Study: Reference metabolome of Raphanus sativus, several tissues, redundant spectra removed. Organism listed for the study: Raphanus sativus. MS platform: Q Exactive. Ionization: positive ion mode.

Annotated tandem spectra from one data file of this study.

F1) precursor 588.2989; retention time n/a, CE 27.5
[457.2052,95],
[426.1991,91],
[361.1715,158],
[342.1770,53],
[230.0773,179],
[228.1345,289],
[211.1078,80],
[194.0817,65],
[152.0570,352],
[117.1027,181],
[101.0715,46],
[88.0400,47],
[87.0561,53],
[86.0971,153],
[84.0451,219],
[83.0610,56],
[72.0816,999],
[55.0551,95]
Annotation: Fragments: 230.0773 C8H12N3O5+, 228.1345 C10H18N3O3+, 152.0570 C5H6N5O+, 117.1027 C5H13N2O+, 84.0451 C4H6NO+, 72.0816 C4H10N+. Ion C24H42N7O10+, likely [M+H]+ of C24H41N7O10; structure open. Likely class: Carboxylic acids and derivatives.

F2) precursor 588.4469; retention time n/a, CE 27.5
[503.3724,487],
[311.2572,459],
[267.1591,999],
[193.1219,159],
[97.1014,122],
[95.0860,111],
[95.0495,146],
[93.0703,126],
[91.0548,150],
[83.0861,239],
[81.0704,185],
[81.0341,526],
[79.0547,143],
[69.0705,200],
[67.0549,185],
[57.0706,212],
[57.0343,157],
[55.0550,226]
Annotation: Ion C32H62NO8+, likely [M+NH4]+ of C32H58O8; structure open.

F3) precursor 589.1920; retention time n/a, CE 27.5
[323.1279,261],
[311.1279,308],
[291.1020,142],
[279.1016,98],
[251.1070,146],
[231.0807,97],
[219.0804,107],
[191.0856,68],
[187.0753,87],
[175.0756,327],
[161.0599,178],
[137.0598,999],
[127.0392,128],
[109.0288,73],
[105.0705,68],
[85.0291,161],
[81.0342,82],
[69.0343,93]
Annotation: The ion is C29H33O13+.

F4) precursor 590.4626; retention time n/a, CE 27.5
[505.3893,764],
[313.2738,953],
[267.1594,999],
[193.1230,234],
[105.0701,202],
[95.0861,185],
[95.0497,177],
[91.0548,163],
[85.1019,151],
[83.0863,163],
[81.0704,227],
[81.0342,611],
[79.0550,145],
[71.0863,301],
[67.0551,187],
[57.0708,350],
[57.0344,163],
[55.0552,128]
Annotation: Main product ions: 505.3893 C31H53O5+, 313.2738 C19H37O3+, 267.1594 C15H23O4+. Ion C32H64NO8+, likely [M+NH4]+ of C32H60O8; structure open.

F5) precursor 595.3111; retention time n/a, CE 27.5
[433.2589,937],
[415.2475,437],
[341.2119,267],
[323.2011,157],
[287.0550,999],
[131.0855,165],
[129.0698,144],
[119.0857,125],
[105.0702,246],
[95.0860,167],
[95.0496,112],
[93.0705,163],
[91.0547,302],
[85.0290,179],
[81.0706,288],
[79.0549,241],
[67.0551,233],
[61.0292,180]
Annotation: The ion is C31H47O11+.

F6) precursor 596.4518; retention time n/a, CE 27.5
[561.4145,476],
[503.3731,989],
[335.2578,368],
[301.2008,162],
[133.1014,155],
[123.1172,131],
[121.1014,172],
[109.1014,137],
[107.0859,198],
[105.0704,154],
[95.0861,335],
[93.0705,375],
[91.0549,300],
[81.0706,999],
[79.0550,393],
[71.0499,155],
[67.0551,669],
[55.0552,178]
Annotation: Ion C34H62NO7+, likely [M+NH4]+ of C34H58O7; structure open.

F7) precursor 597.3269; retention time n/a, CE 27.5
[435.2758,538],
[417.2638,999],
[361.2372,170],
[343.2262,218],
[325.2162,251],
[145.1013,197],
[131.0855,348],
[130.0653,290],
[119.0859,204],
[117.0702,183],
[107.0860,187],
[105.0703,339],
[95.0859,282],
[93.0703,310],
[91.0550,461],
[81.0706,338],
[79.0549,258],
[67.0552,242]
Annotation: Assigned ions: 435.2758 C25H39O6+, 417.2638 C25H37O5+, 91.0550 C7H7+. The ion is C31H49O11+.

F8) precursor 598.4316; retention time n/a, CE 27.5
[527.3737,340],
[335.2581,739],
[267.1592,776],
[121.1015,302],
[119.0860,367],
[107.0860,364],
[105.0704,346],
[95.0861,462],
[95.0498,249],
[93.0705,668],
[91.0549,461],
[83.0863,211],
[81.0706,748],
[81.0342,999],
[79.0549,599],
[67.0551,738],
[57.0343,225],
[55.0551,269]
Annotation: Ion C33H60NO8+, likely [M+NH4]+ of C33H56O8; structure open.

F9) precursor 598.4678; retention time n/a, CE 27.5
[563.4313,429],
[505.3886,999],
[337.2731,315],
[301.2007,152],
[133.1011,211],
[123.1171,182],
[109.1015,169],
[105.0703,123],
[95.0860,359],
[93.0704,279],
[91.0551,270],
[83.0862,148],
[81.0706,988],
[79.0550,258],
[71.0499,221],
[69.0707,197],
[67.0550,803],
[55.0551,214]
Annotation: Ion C34H64NO7+, likely [M+NH4]+ of C34H60O7; structure open.

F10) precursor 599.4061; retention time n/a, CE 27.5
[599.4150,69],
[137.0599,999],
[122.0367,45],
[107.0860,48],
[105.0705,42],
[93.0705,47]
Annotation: The ion is C35H55N2O6+.

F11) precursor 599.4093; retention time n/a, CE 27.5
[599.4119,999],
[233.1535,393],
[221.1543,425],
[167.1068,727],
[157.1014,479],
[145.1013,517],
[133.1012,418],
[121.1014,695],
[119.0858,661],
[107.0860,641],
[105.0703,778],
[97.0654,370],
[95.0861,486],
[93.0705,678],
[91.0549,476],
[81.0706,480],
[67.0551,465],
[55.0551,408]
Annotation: The ion is C40H55O4+. Likely class: Prenol lipids.

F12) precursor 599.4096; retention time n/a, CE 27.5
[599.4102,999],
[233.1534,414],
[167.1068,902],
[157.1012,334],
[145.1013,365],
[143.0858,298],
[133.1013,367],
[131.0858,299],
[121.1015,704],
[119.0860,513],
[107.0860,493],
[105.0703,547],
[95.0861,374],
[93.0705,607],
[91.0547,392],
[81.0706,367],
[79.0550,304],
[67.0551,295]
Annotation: Peaks explained: 167.1068 C10H15O2+, 121.1015 C9H13+, 119.0860 C9H11+, 107.0860 C8H11+, 105.0703 C8H9+, 93.0705 C7H9+. The ion is C40H55O4+. Likely class: Prenol lipids.

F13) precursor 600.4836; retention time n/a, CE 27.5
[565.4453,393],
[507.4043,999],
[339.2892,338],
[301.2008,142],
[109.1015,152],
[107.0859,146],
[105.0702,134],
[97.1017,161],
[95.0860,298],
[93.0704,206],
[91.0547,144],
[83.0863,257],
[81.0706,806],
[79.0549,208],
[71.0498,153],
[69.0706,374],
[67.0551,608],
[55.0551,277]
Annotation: Main product ions: 507.4043 C31H55O5+, 81.0706 C6H9+, 69.0706 C5H9+, 67.0551 C5H7+. Ion C34H66NO7+, likely [M+NH4]+ of C34H62O7; structure open. Likely class: Glycerolipids.

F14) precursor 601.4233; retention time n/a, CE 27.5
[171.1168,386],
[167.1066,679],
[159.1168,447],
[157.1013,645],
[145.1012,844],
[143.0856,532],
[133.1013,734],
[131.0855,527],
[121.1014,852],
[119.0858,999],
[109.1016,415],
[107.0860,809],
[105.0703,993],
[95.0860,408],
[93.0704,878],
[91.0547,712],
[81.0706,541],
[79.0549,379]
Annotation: The ion is C40H57O4+. Likely class: Prenol lipids.

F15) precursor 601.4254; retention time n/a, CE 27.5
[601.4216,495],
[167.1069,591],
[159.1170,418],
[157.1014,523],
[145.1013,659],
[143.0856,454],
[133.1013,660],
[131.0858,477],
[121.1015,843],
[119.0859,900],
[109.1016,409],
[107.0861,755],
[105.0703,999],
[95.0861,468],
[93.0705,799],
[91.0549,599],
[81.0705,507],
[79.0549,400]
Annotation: The ion is C40H57O4+. Likely class: Prenol lipids.

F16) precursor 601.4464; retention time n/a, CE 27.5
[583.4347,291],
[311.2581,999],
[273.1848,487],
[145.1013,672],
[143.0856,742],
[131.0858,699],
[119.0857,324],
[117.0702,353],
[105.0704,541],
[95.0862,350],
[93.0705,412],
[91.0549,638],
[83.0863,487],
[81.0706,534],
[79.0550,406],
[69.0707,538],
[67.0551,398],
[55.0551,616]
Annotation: The ion is C37H61O6+.

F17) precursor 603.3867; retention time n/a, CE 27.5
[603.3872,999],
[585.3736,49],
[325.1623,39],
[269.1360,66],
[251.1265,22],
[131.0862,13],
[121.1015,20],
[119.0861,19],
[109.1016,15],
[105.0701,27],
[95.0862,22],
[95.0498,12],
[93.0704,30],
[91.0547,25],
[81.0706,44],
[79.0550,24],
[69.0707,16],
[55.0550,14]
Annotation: Ion C33H56NaO8+, likely [M+Na]+ of C33H56O8; structure open.

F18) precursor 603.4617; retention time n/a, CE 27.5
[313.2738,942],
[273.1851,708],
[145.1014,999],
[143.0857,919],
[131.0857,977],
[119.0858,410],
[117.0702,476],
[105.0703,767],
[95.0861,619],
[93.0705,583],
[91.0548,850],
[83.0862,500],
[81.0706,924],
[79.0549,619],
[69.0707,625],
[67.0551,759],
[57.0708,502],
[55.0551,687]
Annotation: Fragment formulas: 313.2738 C19H37O3+, 145.1014 C11H13+, 131.0857 C10H11+, 81.0706 C6H9+. Ion C37H63O6+, likely [M+H-2H2O]+ of C37H66O8; structure open.

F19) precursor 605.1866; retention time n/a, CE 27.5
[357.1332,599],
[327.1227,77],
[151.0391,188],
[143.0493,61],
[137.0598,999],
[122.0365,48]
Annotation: The ion is C29H33O14+.

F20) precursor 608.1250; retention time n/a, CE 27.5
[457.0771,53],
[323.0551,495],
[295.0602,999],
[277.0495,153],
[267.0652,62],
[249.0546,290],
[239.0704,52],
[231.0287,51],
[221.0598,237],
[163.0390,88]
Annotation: Unassigned.

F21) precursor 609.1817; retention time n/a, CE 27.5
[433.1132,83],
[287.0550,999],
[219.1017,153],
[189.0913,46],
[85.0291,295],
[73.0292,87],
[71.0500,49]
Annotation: Ion C28H33O15+, likely [M+H]+ of C28H32O15; structure open. Likely class: Flavonoids.

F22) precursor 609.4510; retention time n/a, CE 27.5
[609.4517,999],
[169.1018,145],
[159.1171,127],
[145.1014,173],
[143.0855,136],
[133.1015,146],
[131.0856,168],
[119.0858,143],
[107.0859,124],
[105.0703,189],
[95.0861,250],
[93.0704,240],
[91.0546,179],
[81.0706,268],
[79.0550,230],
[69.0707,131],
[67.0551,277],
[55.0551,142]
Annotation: The ion is C39H61O5+.

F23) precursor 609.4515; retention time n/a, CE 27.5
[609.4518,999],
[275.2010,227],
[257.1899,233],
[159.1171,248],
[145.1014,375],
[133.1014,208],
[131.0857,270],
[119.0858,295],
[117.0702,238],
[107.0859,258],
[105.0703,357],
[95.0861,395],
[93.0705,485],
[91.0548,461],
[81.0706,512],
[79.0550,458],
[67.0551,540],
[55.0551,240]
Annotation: The ion is C39H61O5+.

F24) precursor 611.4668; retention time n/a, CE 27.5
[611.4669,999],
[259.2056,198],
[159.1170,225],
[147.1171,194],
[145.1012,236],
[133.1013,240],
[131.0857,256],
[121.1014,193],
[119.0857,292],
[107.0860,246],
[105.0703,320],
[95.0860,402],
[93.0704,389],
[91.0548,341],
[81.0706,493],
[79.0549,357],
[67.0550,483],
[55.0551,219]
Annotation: The ion is C39H63O5+.

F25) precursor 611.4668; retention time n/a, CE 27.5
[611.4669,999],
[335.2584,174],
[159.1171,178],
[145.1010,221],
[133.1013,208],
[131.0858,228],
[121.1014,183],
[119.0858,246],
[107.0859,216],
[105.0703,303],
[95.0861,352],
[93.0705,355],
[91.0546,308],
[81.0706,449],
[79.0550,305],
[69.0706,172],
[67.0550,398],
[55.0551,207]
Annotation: Peaks explained: 93.0705 C7H9+, 81.0706 C6H9+, 67.0550 C5H7+. The ion is C39H63O5+.

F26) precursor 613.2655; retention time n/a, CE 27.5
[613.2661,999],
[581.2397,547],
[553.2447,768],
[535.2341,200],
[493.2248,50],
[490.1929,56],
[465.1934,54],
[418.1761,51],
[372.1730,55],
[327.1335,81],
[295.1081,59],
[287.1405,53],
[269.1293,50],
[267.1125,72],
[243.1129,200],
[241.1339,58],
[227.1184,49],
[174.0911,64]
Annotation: Ion C34H37N4O7+, likely [M+H]+ of C34H36N4O7; structure open. Likely class: Tetrapyrroles and derivatives.

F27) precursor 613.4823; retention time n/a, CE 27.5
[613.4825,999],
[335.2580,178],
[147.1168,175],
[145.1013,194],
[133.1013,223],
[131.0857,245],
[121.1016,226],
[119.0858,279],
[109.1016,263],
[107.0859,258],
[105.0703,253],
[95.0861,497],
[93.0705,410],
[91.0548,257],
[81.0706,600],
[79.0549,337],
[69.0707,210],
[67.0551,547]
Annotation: Ion C39H65O5+, likely [M+H]+ of C39H64O5; structure open. Likely class: Glycerolipids.

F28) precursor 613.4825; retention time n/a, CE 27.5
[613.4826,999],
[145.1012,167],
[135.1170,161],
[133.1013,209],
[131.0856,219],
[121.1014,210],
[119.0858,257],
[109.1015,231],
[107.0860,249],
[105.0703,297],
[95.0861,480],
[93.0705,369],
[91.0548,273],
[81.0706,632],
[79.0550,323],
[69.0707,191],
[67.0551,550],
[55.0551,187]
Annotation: Fragments: 95.0861 C7H11+, 81.0706 C6H9+, 67.0551 C5H7+. Ion C39H65O5+, likely [M+H]+ of C39H64O5; structure open. Likely class: Glycerolipids.

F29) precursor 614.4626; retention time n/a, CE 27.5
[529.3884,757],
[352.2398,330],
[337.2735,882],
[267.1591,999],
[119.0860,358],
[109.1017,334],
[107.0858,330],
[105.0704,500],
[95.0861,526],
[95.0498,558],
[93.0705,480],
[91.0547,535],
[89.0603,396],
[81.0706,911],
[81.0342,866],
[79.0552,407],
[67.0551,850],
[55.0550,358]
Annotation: Ion C34H64NO8+, likely [M+NH4]+ of C34H60O8; structure open.
